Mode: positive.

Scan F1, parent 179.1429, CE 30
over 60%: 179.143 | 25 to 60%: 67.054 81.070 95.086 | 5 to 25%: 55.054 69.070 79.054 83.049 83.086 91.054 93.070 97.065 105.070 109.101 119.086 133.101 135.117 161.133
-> Composition C12H19O+; not identified further. Confidence 1.00. Elutes at 275 s.

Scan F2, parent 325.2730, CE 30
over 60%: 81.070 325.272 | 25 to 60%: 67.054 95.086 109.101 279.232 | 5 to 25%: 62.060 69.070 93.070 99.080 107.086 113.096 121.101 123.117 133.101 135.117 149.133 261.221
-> Composition C20H37O3+; not identified further. Confidence 0.99. Elutes at 263 s.

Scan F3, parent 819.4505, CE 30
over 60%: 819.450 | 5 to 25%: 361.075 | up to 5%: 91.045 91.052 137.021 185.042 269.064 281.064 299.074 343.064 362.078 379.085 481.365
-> C42H68NaO14+; most likely C42H68O14 as [M+Na]+. No structure assigned. Class: Prenol lipids. Confidence 0.95. Elutes at 265 s.
Candidates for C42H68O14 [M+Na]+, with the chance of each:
- Soyasaponin III, CC1(C)CC(O)C2(C)CCC3(C)C(=CCC4C5(C)CCC(OC6OC(C(=O)O)C(O)C(O)C6OC6OC(CO)C(O)C(O)C6O)C(C)(CO)C5CCC43C)C2C1 (0.47)
- CC1(C)CCC2(CO)C(O)CC3(C)C(=CCC4C5(C)CCC(OC6OC(C(=O)O)C(O)C(O)C6OC6OC(CO)C(O)C(O)C6O)C(C)(C)C5CCC43C)C2C1 (0.05)
- CC1(C)CCC2(C(=O)O)CCC3(C)C(CCC4C5(C)CCCC(C)(OC6OC(C(=O)O)C(O)C(O)C6OC6OC(CO)C(O)C(O)C6O)C5CCC43C)C2(C)C1 (0.04)
- other (0.44)

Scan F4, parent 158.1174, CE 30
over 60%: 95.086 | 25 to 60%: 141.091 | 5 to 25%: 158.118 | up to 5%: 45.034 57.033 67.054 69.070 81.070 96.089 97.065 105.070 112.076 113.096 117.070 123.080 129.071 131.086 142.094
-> Composition C8H16NO2+; not identified further. Confidence 1.00. Elutes at 273 s.

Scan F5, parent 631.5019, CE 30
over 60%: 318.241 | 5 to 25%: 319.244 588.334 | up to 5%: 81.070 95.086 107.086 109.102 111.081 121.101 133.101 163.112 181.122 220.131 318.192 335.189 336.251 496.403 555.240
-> Unassigned. Elutes at 272 s.

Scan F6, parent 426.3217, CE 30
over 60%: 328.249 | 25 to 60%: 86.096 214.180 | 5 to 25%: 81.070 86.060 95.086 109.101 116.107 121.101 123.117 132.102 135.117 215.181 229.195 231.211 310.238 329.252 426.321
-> Tentative composition C24H44NO5+. Confidence 0.70. Elutes at 261 s.

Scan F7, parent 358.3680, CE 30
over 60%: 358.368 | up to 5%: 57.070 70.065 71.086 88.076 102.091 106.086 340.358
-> Composition C22H48NO2+; not identified further. Confidence 1.00. Elutes at 267 s.

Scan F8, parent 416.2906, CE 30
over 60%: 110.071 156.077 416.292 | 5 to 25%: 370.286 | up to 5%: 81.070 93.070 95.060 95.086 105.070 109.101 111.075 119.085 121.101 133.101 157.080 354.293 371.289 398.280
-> C24H38N3O3+; most likely C24H37N3O3 as [M+H]+. No structure assigned. Class: Carboxylic acids and derivatives. Confidence 0.99. Elutes at 265 s.

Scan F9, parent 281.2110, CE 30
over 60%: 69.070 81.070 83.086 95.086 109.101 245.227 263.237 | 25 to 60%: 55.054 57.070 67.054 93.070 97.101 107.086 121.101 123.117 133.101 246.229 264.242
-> Composition C17H29O3+; not identified further. Possibly formed in the source. Confidence 0.94. Elutes at 273 s.

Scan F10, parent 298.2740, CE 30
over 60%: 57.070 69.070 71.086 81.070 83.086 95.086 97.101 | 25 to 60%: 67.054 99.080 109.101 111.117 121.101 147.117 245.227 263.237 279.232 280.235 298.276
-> No confident match or formula. Elutes at 260 s.

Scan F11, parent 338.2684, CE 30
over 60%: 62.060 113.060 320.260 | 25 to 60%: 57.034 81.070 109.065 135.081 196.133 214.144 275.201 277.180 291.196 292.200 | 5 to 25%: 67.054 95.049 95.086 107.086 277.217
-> Composition C20H36NO3+; not identified further. Confidence 1.00. Elutes at 263 s.

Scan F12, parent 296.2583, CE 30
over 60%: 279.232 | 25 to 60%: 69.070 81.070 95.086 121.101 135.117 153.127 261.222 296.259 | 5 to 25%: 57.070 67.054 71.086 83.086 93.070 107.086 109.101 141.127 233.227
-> Composition C18H34NO2+; not identified further. Confidence 1.00. Elutes at 274 s.

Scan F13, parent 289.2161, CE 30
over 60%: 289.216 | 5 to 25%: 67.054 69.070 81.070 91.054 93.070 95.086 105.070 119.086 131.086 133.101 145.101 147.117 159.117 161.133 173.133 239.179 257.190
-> Composition C19H29O2+; not identified further. Confidence 1.00. Elutes at 264 s.

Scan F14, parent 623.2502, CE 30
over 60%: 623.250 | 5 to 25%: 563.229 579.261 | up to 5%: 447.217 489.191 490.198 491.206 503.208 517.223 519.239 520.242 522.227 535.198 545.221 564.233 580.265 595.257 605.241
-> C35H35N4O7+; most likely C35H34N4O7 as [M+H]+. No structure assigned. Confidence 0.97. Elutes at 271 s.
Candidates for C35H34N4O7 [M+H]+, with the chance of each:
- CCC1=C(C)c2cc3nc(cc4[nH]c(c5c6[nH]c(cc1n2)c(C)c6C(=O)OC5=O)C(CCC(=O)OC)C4C)C(C)=C3C=CC(=O)O (0.16)
- C=CC1=C(C)C2=NC1=CC1=NC(=CC3=NC4=C(C5=NC(=C2)C(C)C5CCC(=O)O)C(O)(C(=O)OC)OC(=O)C4=C3C)C(CC)=C1C (in silico) (0.08)
- other (0.76)

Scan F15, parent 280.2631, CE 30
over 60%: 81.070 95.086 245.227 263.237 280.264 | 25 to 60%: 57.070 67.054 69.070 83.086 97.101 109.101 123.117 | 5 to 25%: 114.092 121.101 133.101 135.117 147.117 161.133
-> Composition C18H34NO+; not identified further. Class: Fatty Acyls. Confidence 1.00. Elutes at 272 s.

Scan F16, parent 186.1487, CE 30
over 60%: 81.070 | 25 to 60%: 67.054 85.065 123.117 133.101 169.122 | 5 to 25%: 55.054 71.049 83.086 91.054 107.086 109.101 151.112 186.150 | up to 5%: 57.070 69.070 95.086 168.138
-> Composition C10H20NO2+; not identified further. Confidence 1.00. Elutes at 270 s.

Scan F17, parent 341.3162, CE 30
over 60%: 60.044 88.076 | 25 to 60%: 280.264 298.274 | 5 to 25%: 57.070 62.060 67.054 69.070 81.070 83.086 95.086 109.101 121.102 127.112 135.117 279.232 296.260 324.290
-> Tentative composition C20H41N2O2+. Confidence 0.84. Elutes at 269 s.

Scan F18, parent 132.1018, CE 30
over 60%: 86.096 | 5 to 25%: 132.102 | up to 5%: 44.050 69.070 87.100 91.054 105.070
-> Composition C6H14NO2+; not identified further. Class: Carboxylic acids and derivatives. Confidence 1.00. Elutes at 263 s.

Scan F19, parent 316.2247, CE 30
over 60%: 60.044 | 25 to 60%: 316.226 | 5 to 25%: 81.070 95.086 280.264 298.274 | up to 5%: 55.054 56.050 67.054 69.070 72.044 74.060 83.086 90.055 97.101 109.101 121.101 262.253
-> Composition C18H31NNaO2+; not identified further. Another ion of the same compound would help confirm this. Confidence 0.98. Elutes at 262 s.

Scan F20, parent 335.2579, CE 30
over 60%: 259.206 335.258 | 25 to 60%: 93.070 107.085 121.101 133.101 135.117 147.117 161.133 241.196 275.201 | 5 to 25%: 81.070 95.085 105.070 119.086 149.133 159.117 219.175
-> Composition C21H35O3+; not identified further. Confidence 1.00. Elutes at 267 s.

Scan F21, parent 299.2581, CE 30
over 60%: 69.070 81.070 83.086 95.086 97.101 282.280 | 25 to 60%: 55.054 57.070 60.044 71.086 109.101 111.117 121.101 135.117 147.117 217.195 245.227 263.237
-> Composition C18H35O3+; not identified further. Confidence 1.00. Elutes at 256 s.

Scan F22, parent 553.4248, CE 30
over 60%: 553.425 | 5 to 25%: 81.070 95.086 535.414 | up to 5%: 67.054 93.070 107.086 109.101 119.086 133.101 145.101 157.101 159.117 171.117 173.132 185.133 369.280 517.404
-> Tentative composition C36H57O4+. Confidence 0.78. Elutes at 268 s.

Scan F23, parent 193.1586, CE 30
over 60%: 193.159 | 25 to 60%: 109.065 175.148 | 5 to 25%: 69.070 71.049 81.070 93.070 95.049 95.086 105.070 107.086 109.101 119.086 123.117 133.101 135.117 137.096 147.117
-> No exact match. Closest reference: 12-Hydroxy lauric acid, O=C(O)CCCCCCCCCCCO ([M+H-2H2O]+ 181.1587), shifted by +12.0000 (+C). (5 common, 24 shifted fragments) Ion formula C13H21O+. The link is tentative. Elutes at 267 s.

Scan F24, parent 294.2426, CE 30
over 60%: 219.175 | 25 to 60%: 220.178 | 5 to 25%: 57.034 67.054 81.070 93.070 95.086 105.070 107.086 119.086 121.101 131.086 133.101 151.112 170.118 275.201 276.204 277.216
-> Composition C18H32NO2+; not identified further. Possibly formed in the source. Confidence 1.00. Elutes at 267 s.

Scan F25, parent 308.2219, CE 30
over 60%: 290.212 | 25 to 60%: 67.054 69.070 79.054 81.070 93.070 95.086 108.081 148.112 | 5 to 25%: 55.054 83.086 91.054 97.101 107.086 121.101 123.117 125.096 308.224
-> Composition C18H30NO3+; not identified further. Confidence 1.00. Elutes at 269 s.

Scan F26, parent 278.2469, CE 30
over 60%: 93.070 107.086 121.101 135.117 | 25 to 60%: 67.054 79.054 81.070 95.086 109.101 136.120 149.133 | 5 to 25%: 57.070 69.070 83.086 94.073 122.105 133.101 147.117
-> Composition C18H32NO+; not identified further. Confidence 0.99. Elutes at 268 s.

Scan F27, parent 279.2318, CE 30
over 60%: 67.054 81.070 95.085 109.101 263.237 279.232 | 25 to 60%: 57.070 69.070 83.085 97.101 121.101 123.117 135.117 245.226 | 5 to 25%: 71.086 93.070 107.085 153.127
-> Composition C18H31O2+; not identified further. Confidence 1.00. Elutes at 272 s.

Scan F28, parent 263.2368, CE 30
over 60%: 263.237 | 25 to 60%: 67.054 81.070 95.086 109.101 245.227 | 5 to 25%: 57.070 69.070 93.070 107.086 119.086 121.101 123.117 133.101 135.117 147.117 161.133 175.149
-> Composition C18H31O+; not identified further. Class: Fatty Acyls. Confidence 1.00. Elutes at 273 s.

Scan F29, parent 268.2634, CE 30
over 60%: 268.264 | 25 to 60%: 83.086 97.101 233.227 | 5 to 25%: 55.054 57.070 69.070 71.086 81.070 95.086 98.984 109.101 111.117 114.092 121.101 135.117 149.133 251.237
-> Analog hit: FA 18:1 amide | [M+H]+ | delta -14.0157 | -CH2. (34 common, 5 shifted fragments) Likely C17H33NO, observed as [M+H]+. Likely change: one CH2 fewer (demethylated form or lower homolog). Elutes at 271 s.

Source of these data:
Organism or sample type: Medicago sativa (alfalfa silage)
MS platform: Thermo Orbitrap Exploris 120
Study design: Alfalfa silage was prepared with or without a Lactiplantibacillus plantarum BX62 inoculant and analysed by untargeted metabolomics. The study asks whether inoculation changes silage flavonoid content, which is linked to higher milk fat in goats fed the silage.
Material: alfalfa silage
Treatment: no inoculation (water spray control)
Method: positive mode
This injection: factor: No inoculation; sample source: CK Silage
Project: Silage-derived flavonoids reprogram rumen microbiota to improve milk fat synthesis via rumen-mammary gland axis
